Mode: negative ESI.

{"spectrum": "S1", "precursorMz": 415.2815, "chargeState": "1-", "energy": 30, "data": [[415.281,999,"C21H39N2O6- precursor"],[99.056,400,"C4H7N2O-"],[87.056,331,"C3H7N2O-"],[141.067,263,"C6H9N2O2-"],[74.025,233,"C2H4NO2-"],[173.056,218,"C6H9N2O4-"],[385.270,192,"C20H37N2O5- loss of CH2O"],[129.067,131,"C5H9N2O2-"],[117.067,109,"C4H9N2O2-"],[159.077,82,"C6H11N2O3-"],[104.035,71,"C3H6NO3-"],[98.025,50,"C4H4NO2-"],[131.046,50,"C4H7N2O3-"],[328.249,44,"C18H34NO4- loss of C3H5NO2"],[116.035,35,"C4H6NO3-"],[367.259,32,"C20H35N2O4- loss of CH4O2"],[113.035,23,"C4H5N2O2-"],[58.030,19,"C2H4NO-"],[310.239,15],[397.271,14],[203.068,12]]}
ID: C21H39N2O6-; most likely C21H40N2O6 as [M-H]-. No structure assigned. RT 789 s.
Chance of each structure for C21H40N2O6 [M-H]-: 15% CCCCCCCCCCCCCC(O)CC(=O)NCC(=O)NC(CO)C(=O)O (in silico); 3% CC(C)CCCCCCCCCCC(O)CC(=O)NCC(=O)NC(CO)C(=O)O (in silico); 82% none of these

{"spectrum": "S2", "precursorMz": 297.1685, "chargeState": "1-", "energy": 30, "data": [[229.181,999,"C13H25O3- loss of CHNaO2"],[59.014,605,"C2H3O2-"],[67.979,239],[183.013,106],[230.185,84],[185.949,77],[141.960,77],[108.991,75,"C3H2NaO3- loss of C11H24O2"],[145.984,63],[56.996,34],[97.970,31]]}
ID: C14H26NaO5-; most likely C13H26O3 as [M-H+HCOONa]-. No structure assigned. This ion alone may not settle the call. RT 789 s.

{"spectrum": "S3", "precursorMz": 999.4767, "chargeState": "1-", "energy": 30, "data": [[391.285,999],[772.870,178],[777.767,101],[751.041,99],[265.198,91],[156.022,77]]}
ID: No annotation. RT 781 s.

{"spectrum": "S4", "precursorMz": 499.3101, "chargeState": "1-", "energy": 30, "data": [[499.310,999,"C27H47O6S- precursor"],[96.960,194,"HO4S-"],[61.988,6]]}
ID: C27H47O6S-; most likely C27H48O6S as [M-H]-. No structure assigned. Class: Steroids and steroid derivatives. RT 792 s.
Chance of each structure for C27H48O6S [M-H]-: 18% CC(C)CCCC(C)C1CCC2C3CC(O)C4(O)CC(OS(=O)(=O)O)CCC4(C)C3CCC12C; 11% CC(C)C(CCC(C)C1CCC2C3C(O)CC4CC(O)CCC4(C)C3CCC12C)OS(=O)(=O)O; 6% CC(CCC(O)(OS(=O)(=O)O)C(C)C)C1CCC2C3C(O)CC4CCCCC4(C)C3CCC12C; 65% none of these

{"spectrum": "S5", "precursorMz": 540.3002, "chargeState": "1-", "energy": 30, "data": [[540.300,999,"C28H46NO7S- precursor"],[362.200,133,"C17H32NO5S- loss of C11H14O2"],[79.957,75],[60.036,53],[106.981,47,"C2H3O3S-"],[522.288,44,"C28H44NO6S- loss of H2O"],[124.007,31,"C2H6NO3S-"],[177.092,27,"C11H13O2-"],[67.981,26],[67.977,21],[162.068,20,"C10H10O2-•"],[74.025,19,"C2H4NO2-"],[80.965,16,"HO3S-"],[178.017,14,"C5H8NO4S-"],[60.033,14],[460.309,12],[360.223,12],[96.960,9,"HO4S-"],[363.204,9],[230.756,8],[373.669,8],[248.095,8,"C10H18NO4S-"],[61.988,7],[356.405,7],[523.286,7],[108.068,6]]}
ID: The ion is C28H46NO7S-. RT 770 s.

{"spectrum": "S6", "precursorMz": 419.2802, "chargeState": "1-", "energy": 30, "data": [[419.280,999,"C25H39O5- precursor"],[149.061,448,"C9H9O2-"],[136.053,103,"C8H8O2-•"],[269.213,64,"C16H29O3- loss of C9H10O2"],[401.268,25,"C25H37O4- loss of H2O"],[283.264,18,"C18H35O2- loss of C7H4O3"]]}
ID: C25H39O5-; most likely C25H40O5 as [M-H]-. No structure assigned. Class: Prenol lipids. RT 771 s.

{"spectrum": "S7", "precursorMz": 240.1607, "chargeState": "1-", "energy": 30, "data": [[59.014,999,"C2H3O2- loss of C11H19NO"],[198.150,278,"C11H20NO2- loss of C2H2O"],[240.161,259,"C13H22NO3- precursor"],[180.140,173,"C11H18NO- loss of C2H4O2"],[196.171,115,"C12H22NO- loss of CO2"],[154.160,64,"C10H20N- loss of C3H2O3"],[164.987,41],[197.174,36],[165.020,36]]}
ID: The ion is C13H22NO3-. RT 781 s.

{"spectrum": "S8", "precursorMz": 297.1531, "chargeState": "1-", "energy": 30, "data": [[297.153,999,"C16H25O3S- precursor"],[183.012,136,"C8H7O3S- loss of C8H18"],[229.181,16],[141.959,14],[185.947,10],[170.004,6],[59.013,6,"C2H3O2-"]]}
ID: C16H25O3S-; most likely C16H26O3S as [M-H]-. No structure assigned. Class: Benzene and substituted derivatives. RT 792 s.
Chance of each structure for C16H26O3S [M-H]-: 10% 4-decan-5-ylbenzenesulfonic acid, CCCCCC(CCCC)c1ccc(S(=O)(=O)O)cc1; 90% none of these

{"spectrum": "S9", "precursorMz": 229.1810, "chargeState": "1-", "energy": 30, "data": [[59.014,999,"C2H3O2- loss of C11H22O"],[229.181,393,"C13H25O3- precursor"]]}
ID: C13H25O3-; most likely C13H26O3 as [M-H]-. No structure assigned. RT 789 s.
Chance of each structure for C13H26O3 [M-H]-: 13% 3-Hydroxytridecanoic acid, CCCCCCCCCCC(O)CC(=O)O; 87% none of these

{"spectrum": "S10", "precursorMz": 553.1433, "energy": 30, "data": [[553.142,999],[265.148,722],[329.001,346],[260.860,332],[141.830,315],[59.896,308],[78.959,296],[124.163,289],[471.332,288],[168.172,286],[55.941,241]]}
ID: Unassigned. RT 790 s.

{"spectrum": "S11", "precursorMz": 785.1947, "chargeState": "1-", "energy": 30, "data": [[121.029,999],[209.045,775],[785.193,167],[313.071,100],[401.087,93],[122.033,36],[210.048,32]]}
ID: No annotation. RT 770 s.

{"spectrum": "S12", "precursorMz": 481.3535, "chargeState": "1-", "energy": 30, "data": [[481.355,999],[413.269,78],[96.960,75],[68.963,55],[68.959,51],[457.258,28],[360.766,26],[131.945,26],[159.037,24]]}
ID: No annotation. RT 781 s.

{"spectrum": "S13", "precursorMz": 449.3273, "chargeState": "1-", "energy": 30, "data": [[449.327,999,"C27H45O5- precursor"],[135.045,28,"C8H7O2-"],[431.317,15,"C27H43O4- loss of H2O"],[67.919,15],[177.092,13,"C11H13O2-"],[281.250,12],[50.039,6],[67.922,6]]}
ID: C27H45O5-; most likely C27H46O5 as [M-H]-. No structure assigned. RT 791 s.
Chance of each structure for C27H46O5 [M-H]-: 12% trihydroxycholestanoic acid, CC(CCCC(C)C1CCC2C3C(O)CC4CC(O)CCC4(C)C3CC(O)C12C)C(=O)O; 9% CC(CCCC(C)C1CCC2C3C(O)C(O)C4CC(O)CCC4(C)C3CCC12C)C(=O)O; 4% CC(CCCC(C)C1CCC2C3CC(O)C4(O)CC(O)CCC4(C)C3CCC12C)C(=O)O; 4% CC(CCCC(C)C1C(O)CC2C3C(O)CC4CC(O)CCC4(C)C3CCC21C)C(=O)O; 3% CC(CCCC(C)C1CCC2C3CCC4CC(O)(O)C(O)CC4(C)C3CCC12C)C(=O)O; 68% none of these

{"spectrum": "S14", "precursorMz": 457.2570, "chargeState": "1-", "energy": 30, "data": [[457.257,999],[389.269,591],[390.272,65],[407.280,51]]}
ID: Unknown. RT 787 s.

{"spectrum": "S15", "precursorMz": 415.2101, "chargeState": "1-", "energy": 30, "data": [[369.204,999,"C21H30NaO4- loss of CH2O2"],[163.076,781,"C10H11O2-"],[67.983,157],[347.224,78],[370.208,60],[99.056,47],[87.056,36]]}
ID: The ion is C22H32NaO6-. Class: Benzopyrans. This ion alone may not settle the call. RT 794 s.

{"spectrum": "S16", "precursorMz": 444.3329, "chargeState": "1-", "energy": 30, "data": [[255.233,999,"C16H31O2- loss of C8H15NO4"],[144.103,102,"C7H14NO2-"],[326.735,63],[347.102,57],[158.130,47],[92.988,47]]}
ID: The ion is C24H46NO6-. RT 788 s.

{"spectrum": "S17", "precursorMz": 575.1196, "chargeState": "1-", "energy": 30, "data": [[191.035,999,"C10H7O4-"],[121.029,818,"C7H5O2-"],[575.125,155,"C30H23O12- precursor"],[188.067,108],[70.082,97],[62.034,84]]}
ID: The ion is C30H23O12-. RT 791 s.

{"spectrum": "S18", "precursorMz": 555.2998, "chargeState": "1-", "energy": 30, "data": [[555.298,999,"C29H47O8S- precursor"],[79.957,429],[475.342,368,"C29H47O5- loss of SO3"],[163.076,140,"C10H11O2-"],[311.258,47,"C19H35O3-"],[476.344,45],[243.033,45,"C10H11O5S-"],[150.068,31],[80.965,31,"HO3S-"],[96.960,26,"HO4S-"]]}
ID: C29H47O8S-; most likely C29H48O8S as [M-H]-. No structure assigned. Class: Prenol lipids. RT 785 s.

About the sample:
Acquired on: Thermo Scientific Q Exactive Plus
